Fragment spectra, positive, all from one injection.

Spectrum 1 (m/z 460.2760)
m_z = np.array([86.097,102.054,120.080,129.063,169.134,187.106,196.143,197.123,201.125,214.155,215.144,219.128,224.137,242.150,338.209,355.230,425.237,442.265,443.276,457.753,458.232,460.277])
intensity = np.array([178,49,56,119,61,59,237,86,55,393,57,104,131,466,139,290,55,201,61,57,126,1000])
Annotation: C20H38N5O7+; most likely C20H37N5O7 as [M+H]+. No structure assigned. (p = 0.95). It comes off at 113 s.
Peak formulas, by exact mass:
460.277 = C20H38N5O7+ (precursor)
442.265 = C20H36N5O6+ (loss of H2O)
425.237 = C20H33N4O6+ (loss of H2O + NH3)
338.209 = C17H28N3O4+
242.150 = C11H20N3O3+
224.137 = C11H18N3O2+
215.144 = C15H19O+
214.155 = C10H20N3O2+
197.123 = C5H17N4O4+
196.143 = C10H18N3O+
169.134 = C9H17N2O+
120.080 = C8H10N+
102.054 = C4H8NO2+
86.097 = C5H12N+

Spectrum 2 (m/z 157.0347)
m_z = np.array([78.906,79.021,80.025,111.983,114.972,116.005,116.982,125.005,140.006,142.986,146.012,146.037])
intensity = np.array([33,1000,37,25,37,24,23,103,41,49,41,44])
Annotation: Ion formula C4H13O2S2+; adduct and structure open. (p = 0.99). It comes off at 89 s.
Peak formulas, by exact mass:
79.021 = C2H7OS+ (loss of C2H6OS)

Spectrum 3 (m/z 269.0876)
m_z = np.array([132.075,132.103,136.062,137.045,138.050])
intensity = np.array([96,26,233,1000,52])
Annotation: Inosine, O=c1nc[nH]c2c1ncn2C1OC(CO)C(O)C1O; C10H12N4O5, [M+H]+. No standard was run. (p = 0.91). It comes off at 20 s.
Peak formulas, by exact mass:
132.075 = C4H10N3O2+
Possible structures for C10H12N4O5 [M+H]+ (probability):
Inosine, O=c1nc[nH]c2c1ncn2C1OC(CO)C(O)C1O 91%
not listed 9%

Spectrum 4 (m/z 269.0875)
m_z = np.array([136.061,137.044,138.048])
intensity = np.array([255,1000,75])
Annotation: Inosine, O=c1nc[nH]c2c1ncn2C1OC(CO)C(O)C1O; C10H12N4O5, [M+H]+. No standard was run. (p = 0.91). It comes off at 53 s.
Peak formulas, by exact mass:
136.061 = C4H10NO4+
Possible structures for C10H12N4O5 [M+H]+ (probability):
Inosine, O=c1nc[nH]c2c1ncn2C1OC(CO)C(O)C1O 91%
not listed 9%

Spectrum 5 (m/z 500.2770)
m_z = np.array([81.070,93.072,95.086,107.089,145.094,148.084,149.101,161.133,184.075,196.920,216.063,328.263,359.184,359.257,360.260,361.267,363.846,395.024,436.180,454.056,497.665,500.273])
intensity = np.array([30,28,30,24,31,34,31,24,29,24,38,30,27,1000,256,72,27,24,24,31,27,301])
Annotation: [M+H]+ of LPE 20:5, C25H42NO7P (rule-based lipid annotation). It comes off at 221 s.
Peak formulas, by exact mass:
500.273 = C25H43NO7P+ (precursor)
359.257 = C23H35O3+

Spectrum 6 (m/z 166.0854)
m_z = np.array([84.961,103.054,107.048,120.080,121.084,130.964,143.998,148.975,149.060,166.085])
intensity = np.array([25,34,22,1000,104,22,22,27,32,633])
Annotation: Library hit: Phenylalanine; C9H11NO2; [M+H]+; NC(Cc1ccccc1)C(=O)O. It comes off at 72 s.
Peak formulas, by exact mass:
166.085 = C9H12NO2+ (precursor)
149.060 = C9H9O2+ (loss of NH3)
120.080 = C8H10N+ (loss of CH2O2)
107.048 = C7H7O+ (loss of C2H5NO)
103.054 = C8H7+ (loss of CH5NO2)

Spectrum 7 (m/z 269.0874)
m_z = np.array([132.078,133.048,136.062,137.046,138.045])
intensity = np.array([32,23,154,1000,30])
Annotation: Inosine, O=c1nc[nH]c2c1ncn2C1OC(CO)C(O)C1O; C10H12N4O5, [M+H]+. No standard was run. (p = 0.90). It comes off at 21 s.
Peak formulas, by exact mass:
137.046 = C5H5N4O+ (piece *n1cnc2c(=O)nc[nH]c21)
Possible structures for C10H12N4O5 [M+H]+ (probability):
Inosine, O=c1nc[nH]c2c1ncn2C1OC(CO)C(O)C1O 90%
not listed 10%

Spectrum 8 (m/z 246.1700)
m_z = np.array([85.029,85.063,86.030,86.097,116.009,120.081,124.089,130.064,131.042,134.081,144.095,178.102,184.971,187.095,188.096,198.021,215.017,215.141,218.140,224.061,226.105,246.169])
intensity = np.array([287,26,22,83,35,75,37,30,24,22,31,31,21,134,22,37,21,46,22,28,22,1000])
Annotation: Ion formula C12H24NO4+; adduct and structure open. (p = 0.98). It comes off at 114 s.
Peak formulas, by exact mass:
246.169 = C12H24NO4+ (precursor)
218.140 = C10H20NO4+ (loss of C2H4)
187.095 = C9H15O4+ (loss of C3H9N)
134.081 = C5H12NO3+
130.064 = C9H8N+
120.081 = C8H10N+
86.097 = C5H12N+
85.029 = C4H5O2+

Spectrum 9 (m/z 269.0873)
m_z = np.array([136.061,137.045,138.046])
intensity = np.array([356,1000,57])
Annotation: Inosine, O=c1nc[nH]c2c1ncn2C1OC(CO)C(O)C1O; C10H12N4O5, [M+H]+. No standard was run. (p = 0.91). It comes off at 52 s.
Peak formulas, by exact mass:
137.045 = C5H5N4O+ (piece *n1cnc2c(=O)nc[nH]c21)
136.061 = C4H10NO4+
Possible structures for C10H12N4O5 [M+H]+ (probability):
Inosine, O=c1nc[nH]c2c1ncn2C1OC(CO)C(O)C1O 91%
not listed 9%

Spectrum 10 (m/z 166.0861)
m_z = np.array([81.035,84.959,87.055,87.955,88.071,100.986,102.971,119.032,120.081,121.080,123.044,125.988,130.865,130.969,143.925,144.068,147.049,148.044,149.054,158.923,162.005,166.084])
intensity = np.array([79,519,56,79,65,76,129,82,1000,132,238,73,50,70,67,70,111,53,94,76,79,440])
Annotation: C9H12NO2+; most likely C9H11NO2 as [M+H]+. No structure assigned. (p = 0.95). It comes off at 33 s.
Peak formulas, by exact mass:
123.044 = C7H7O2+ (loss of C2H5N)
120.081 = C8H10N+ (loss of CH2O2)
Possible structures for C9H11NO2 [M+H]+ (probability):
Phenylalanine, NC(Cc1ccccc1)C(=O)O 29%
not listed 71%

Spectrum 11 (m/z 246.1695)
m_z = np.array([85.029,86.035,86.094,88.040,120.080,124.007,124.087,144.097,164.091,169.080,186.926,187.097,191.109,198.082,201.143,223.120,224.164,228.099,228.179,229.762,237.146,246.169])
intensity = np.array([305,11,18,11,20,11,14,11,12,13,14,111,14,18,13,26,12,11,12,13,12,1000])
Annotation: Ion formula C12H24NO4+; adduct and structure open. (p = 0.99). It comes off at 116 s.
Peak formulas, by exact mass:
246.169 = C12H24NO4+ (precursor)
187.097 = C9H15O4+ (loss of C3H9N)
120.080 = C8H10N+
85.029 = C4H5O2+

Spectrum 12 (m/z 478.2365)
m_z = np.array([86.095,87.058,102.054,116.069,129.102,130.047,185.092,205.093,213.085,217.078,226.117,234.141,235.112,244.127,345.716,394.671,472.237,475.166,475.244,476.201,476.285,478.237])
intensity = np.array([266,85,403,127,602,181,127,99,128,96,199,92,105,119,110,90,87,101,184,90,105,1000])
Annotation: Unknown. It comes off at 124 s.

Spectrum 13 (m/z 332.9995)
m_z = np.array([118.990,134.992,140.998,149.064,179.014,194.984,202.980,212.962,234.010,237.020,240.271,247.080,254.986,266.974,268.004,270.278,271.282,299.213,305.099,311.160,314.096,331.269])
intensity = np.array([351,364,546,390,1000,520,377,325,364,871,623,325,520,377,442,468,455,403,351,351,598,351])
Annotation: No confident match or formula. It comes off at 202 s.

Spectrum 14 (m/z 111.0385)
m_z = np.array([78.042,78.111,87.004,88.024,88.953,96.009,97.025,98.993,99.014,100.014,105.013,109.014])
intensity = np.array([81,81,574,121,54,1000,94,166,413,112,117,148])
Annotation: No confident match or formula. It comes off at 162 s.

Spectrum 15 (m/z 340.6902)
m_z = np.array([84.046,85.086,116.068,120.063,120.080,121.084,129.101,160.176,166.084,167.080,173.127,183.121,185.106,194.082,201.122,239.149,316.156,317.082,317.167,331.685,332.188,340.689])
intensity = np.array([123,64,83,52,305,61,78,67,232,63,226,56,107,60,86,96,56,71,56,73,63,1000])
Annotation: Unassigned. It comes off at 115 s.

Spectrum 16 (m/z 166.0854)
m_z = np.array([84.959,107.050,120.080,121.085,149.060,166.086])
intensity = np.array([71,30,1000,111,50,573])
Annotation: Phenylalanine, C9H11NO2, [M+H]+, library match (level 2). SMILES c1cccc(CC(N)C(=O)O)c1. It comes off at 68 s.
Peak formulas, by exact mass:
166.086 = C9H12NO2+ (precursor)
149.060 = C9H9O2+ (loss of NH3)
120.080 = C8H10N+ (loss of CH2O2)
107.050 = C7H7O+ (loss of C2H5NO)

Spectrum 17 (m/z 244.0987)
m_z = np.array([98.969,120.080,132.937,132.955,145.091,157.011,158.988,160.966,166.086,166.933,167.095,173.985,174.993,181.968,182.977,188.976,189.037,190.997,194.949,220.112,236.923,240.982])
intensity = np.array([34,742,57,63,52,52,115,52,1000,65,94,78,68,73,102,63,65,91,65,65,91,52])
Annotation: No confident match or formula. It comes off at 69 s.

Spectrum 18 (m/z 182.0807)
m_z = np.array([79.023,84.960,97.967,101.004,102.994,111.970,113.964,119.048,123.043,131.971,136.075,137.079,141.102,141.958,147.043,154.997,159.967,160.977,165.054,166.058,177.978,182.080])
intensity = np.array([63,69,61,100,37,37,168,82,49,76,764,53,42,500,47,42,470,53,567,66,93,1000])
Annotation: Tyrosine, NC(Cc1ccc(O)cc1)C(=O)O; C9H11NO3, [M+H]+. No standard was run. Likely class: Carboxylic acids and derivatives. (p = 0.90). It comes off at 35 s.
Peak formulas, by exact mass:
182.080 = C9H12NO3+ (precursor)
165.054 = C9H9O3+ (loss of NH3)
147.043 = C9H7O2+ (loss of H2O + NH3)
136.075 = C8H10NO+ tyrosine immonium
123.043 = C7H7O2+ (loss of C2H5NO)
119.048 = C8H7O+ (loss of CH5NO2)
Possible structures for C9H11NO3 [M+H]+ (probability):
Tyrosine, NC(Cc1ccc(O)cc1)C(=O)O 90%
not listed 10%

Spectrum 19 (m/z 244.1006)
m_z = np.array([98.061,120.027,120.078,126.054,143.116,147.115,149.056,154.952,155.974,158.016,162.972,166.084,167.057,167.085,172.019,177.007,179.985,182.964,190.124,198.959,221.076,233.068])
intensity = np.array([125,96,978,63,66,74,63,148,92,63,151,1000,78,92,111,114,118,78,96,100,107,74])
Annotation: Unassigned. It comes off at 70 s.

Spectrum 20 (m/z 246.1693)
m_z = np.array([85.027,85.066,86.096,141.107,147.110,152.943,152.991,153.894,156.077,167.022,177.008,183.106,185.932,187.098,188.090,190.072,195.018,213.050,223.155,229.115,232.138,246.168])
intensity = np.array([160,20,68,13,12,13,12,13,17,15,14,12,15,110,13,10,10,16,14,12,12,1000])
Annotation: Ion formula C12H24NO4+; adduct and structure open. (p = 0.98). It comes off at 115 s.
Peak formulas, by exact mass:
246.168 = C12H24NO4+ (precursor)
188.090 = C8H14NO4+ (loss of C4H10)
86.096 = C5H12N+
85.027 = C4H5O2+

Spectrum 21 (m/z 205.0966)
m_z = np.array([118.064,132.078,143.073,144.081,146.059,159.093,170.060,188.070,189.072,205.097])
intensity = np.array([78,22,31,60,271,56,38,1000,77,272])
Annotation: [M+H]+, C11H12N2O2, NC(Cc1c[nH]c2ccccc12)C(=O)O, Tryptophan [level 2] The spectrum does not separate it from O=C(O)CNCc1c[nH]c2ccccc12. It comes off at 104 s.
Peak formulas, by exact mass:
205.097 = C11H13N2O2+ (precursor)
188.070 = C11H10NO2+ (loss of NH3)
170.060 = C11H8NO+ (loss of H2O + NH3)
146.059 = C9H8NO+ (loss of C2H5NO)
144.081 = C10H10N+ (loss of CH3NO2)
118.064 = C8H8N+ (loss of C3H5NO2)

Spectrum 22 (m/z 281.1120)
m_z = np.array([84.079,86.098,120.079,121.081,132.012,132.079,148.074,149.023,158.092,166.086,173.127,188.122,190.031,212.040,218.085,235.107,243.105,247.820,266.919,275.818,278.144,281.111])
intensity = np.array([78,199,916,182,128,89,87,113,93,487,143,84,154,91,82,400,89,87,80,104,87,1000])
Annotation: C13H17N2O5+; most likely C13H16N2O5 as [M+H]+. No structure assigned. Likely class: Carboxylic acids and derivatives. (p = 0.96). It comes off at 111 s.
Peak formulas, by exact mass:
281.111 = C13H17N2O5+ (precursor)
235.107 = C12H15N2O3+ (loss of CH2O2)
166.086 = C9H12NO2+
149.023 = C8H5O3+
120.079 = C8H10N+
Possible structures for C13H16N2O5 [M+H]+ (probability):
beta-aspartyl-phenylalanine, NC(CC(=O)NC(Cc1ccccc1)C(=O)O)C(=O)O 31%
Asp-Phe, NC(CC(=O)O)C(=O)NC(Cc1ccccc1)C(=O)O 21%
H-phe-asp-oh, NC(Cc1ccccc1)C(=O)NC(CC(=O)O)C(=O)O 12%
not listed 36%

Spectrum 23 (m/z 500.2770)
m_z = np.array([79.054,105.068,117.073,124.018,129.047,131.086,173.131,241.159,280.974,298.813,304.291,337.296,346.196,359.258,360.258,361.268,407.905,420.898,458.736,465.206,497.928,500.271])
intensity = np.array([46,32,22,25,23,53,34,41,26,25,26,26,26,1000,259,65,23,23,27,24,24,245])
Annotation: LPE 20:5, C25H42NO7P, [M+H]+; lysophosphatidylethanolamine by its class-specific fragments. It comes off at 220 s.
Peak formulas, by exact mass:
500.271 = C25H43NO7P+ (precursor)
359.258 = C23H35O3+
241.159 = C17H21O+
131.086 = C10H11+
79.054 = C6H7+

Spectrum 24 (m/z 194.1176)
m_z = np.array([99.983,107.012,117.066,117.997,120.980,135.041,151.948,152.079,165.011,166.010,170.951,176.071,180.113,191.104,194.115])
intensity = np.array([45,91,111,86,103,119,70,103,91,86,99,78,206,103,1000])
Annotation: No annotation. It comes off at 173 s.

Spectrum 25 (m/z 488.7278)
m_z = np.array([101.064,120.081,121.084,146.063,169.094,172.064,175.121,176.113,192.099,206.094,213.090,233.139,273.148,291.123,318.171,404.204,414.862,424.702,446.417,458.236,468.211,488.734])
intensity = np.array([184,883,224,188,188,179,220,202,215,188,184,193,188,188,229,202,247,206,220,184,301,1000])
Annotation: Not annotated. It comes off at 111 s.

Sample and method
Sample origin: Mus musculus
Instrument: maXis
Project: CalTech murine model autism study
Tags: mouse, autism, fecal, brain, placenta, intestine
